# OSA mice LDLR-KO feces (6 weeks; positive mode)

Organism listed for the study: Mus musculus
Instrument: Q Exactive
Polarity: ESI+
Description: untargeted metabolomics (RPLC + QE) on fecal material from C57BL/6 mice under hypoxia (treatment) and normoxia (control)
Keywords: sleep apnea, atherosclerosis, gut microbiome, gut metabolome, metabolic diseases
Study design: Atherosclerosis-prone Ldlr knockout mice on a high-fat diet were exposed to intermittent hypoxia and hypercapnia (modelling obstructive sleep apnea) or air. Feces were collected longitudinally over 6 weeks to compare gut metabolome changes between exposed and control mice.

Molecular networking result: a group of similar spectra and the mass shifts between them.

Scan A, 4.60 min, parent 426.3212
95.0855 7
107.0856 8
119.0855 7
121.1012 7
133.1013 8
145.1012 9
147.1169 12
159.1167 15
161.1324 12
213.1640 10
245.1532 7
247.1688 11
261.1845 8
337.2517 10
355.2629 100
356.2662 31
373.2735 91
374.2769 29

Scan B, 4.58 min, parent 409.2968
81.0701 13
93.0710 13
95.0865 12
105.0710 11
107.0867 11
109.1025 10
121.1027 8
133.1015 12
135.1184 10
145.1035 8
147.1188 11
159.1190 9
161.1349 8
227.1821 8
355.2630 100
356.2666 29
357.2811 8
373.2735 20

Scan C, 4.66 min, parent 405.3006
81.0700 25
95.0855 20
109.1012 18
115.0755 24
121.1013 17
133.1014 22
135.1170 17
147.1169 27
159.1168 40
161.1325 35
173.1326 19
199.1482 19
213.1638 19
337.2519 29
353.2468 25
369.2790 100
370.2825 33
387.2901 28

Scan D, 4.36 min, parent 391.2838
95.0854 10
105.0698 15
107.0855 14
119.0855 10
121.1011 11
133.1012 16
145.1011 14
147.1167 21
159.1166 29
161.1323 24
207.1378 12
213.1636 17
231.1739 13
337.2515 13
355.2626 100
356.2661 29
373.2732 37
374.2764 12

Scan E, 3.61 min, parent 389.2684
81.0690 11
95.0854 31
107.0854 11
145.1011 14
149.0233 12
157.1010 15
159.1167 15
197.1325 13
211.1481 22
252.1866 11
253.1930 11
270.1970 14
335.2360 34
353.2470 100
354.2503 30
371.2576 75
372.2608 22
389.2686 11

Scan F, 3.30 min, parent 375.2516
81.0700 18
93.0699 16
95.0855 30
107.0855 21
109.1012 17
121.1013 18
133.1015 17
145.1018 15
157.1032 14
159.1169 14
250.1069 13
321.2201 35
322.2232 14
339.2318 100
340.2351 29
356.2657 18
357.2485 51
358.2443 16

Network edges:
A - D: 35.0374 (+H5NO)
D - E: 2.0154 (+H2)
C - D: 14.0168 (+CH2)
B - D: 18.0130 (+H2O)
D - F: 16.0321 (+CH4)

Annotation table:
D: [M+H-H2O]+, C24H40O5, CC(CCC(=O)O)C1CCC2C3C(O)CC4CC(O)CCC4(C)C3CC(O)C12C, cholic acid [level 2] Could also be Muricholic acid (CC(CCC(=O)O)C1CCC2C3C(O)C(O)C4CC(O)CCC4(C)C3CCC12C). (Lipids and lipid-like molecules > Steroids and steroid derivatives)
A: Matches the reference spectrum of cholic acid. Formula C24H40O5, ion [M+NH4]+, structure CC(CCC(=O)O)C1CCC2C3C(O)CC4CC(O)CCC4(C)C3CC(O)C12C. Compound class: Lipids and lipid-like molecules / Steroids and steroid derivatives.
E: Ion formula C24H37O4+; adduct and structure open. Class: Steroids and steroid derivatives. May be an in-source fragment.
C: Ion formula C25H41O4+; adduct and structure open. Class: Steroids and steroid derivatives.
B: Ion formula C24H41O5+; adduct and structure open. Class: Steroids and steroid derivatives.
F: Ion formula C23H35O4+; adduct and structure open.
